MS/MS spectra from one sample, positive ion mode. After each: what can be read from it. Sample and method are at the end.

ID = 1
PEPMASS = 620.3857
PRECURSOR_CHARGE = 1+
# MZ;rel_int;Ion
99.0442;1000;C5H7O2+
89.0598;843;C4H9O2+
133.0860;617;C6H13O3+
103.0391;394;C4H7O3+
117.0547;326;C5H9O3+
99.0806;302;C6H11O+
87.0442;164;C4H7O2+
177.1124;112;C8H17O4+
161.0810;110;C7H13O4+
81.0701;109;C6H9+
143.1068;96;C8H15O2+
603.3616;57;
187.1331;49;C10H19O3+
147.0654;45;C6H11O4+
//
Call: Ion C27H58NO14+, likely [M+NH4]+ of C27H54O14; structure open. Confidence 0.99. tR 5.7 min.

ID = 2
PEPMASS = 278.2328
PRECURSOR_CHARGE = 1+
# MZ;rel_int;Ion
161.1326;1000;C12H17+
261.1156;993;
121.1012;619;C9H13+
109.1012;368;C8H13+
105.0700;321;C8H9+
119.0856;217;C9H11+
243.1051;188;
278.2326;165;C14H32NO4+ (precursor)
179.1431;125;C12H19O+
81.0700;91;C6H9+
93.0700;75;C7H9+
135.1168;69;C10H15+
113.0598;64;C6H9O2+
201.0944;64;
//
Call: Composition C14H32NO4+; not identified further. Confidence 0.97. tR 5.5 min.

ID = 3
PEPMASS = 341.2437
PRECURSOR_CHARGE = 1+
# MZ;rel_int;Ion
154.1228;1000;C9H16NO+
171.1493;519;C9H19N2O+
109.1013;105;C8H13+
107.0856;84;C8H11+
172.1335;79;C9H18NO2+
323.2333;74;C18H31N2O3+
170.1176;69;C9H16NO2+
95.0856;68;C7H11+
93.0700;66;C7H9+
305.2228;66;C18H29N2O2+
109.0649;66;C7H9O+
151.1118;61;C10H15O+
99.0441;59;C5H7O2+
81.0701;57;C6H9+
//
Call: Ion C18H33N2O4+, likely [M+H]+ of C18H32N2O4; structure open. Confidence 0.93. tR 6.4 min.

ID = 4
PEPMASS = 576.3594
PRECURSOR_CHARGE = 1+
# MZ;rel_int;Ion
99.0442;1000;C5H7O2+
89.0599;875;C4H9O2+
133.0861;641;C6H13O3+
103.0391;485;C4H7O3+
99.0806;365;C6H11O+
117.0547;341;C5H9O3+
87.0442;178;C4H7O2+
81.0701;150;C6H9+
161.0811;145;C7H13O4+
143.1069;135;C8H15O2+
177.1124;122;C8H17O4+
559.3369;84;
187.1331;67;C10H19O3+
541.3231;59;C25H49O12+
//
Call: Ion C25H54NO13+, likely [M+NH4]+ of C25H50O13; structure open. Confidence 0.99. tR 5.6 min.

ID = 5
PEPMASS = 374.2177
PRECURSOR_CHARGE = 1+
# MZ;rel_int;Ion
151.0755;1000;C9H11O2+
209.1174;482;C12H17O3+
109.0649;249;C7H9O+
191.1068;126;C12H15O2+
149.0963;49;C10H13O+
227.1277;46;C12H19O4+
//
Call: Composition C18H32NO7+; not identified further. Confidence 1.00. tR 6.2 min.

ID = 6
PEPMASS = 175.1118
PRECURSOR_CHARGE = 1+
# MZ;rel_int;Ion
175.1120;1000;C12H15O+ (precursor)
157.1014;681;C12H13+
105.0700;313;C8H9+
133.1013;290;C10H13+
131.0857;231;C10H11+
142.0779;220;C11H10+•
129.0699;212;C10H9+
119.0856;117;C9H11+
147.1170;98;C11H15+
147.0806;96;C10H11O+
91.0543;63;C7H7+
117.0701;53;C9H9+
160.0887;46;
160.0522;39;
//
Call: Composition C12H15O+; not identified further. Confidence 1.00. tR 6.1 min.

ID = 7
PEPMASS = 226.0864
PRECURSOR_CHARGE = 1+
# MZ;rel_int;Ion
133.0285;1000;C8H5O2+
226.0867;138;C14H12NO2+ (precursor)
208.0759;121;C14H10NO+
191.1068;68;
207.9759;59;
//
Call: Ion C14H12NO2+, likely [M+H]+ of C14H11NO2; structure open. Confidence 0.95. tR 6.4 min.

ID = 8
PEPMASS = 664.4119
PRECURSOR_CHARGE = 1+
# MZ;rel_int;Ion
99.0442;1000;C5H7O2+
89.0598;775;C4H9O2+
133.0860;555;C6H13O3+
117.0547;309;C5H9O3+
103.0391;259;C4H7O3+
99.0805;257;C6H11O+
87.0442;155;C4H7O2+
177.1124;122;C8H17O4+
161.0811;105;C7H13O4+
81.0701;85;C6H9+
143.1069;74;C8H15O2+
131.0704;40;C6H11O3+
//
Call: Ion C29H62NO15+, likely [M+NH4]+ of C29H58O15; structure open. Confidence 0.96. tR 5.8 min.

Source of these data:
Source given for the study: environmental samples
Mass spectrometer: Q Exactive
Preparation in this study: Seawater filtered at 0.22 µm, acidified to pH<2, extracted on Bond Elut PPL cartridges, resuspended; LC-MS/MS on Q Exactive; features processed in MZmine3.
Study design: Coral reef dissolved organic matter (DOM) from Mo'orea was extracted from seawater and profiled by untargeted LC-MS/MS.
Method: Q Exactive LC-MS/MS, PPL extract
Material: seawater DOM (PPL extract)
Setting: coral reef, Mo'orea
Data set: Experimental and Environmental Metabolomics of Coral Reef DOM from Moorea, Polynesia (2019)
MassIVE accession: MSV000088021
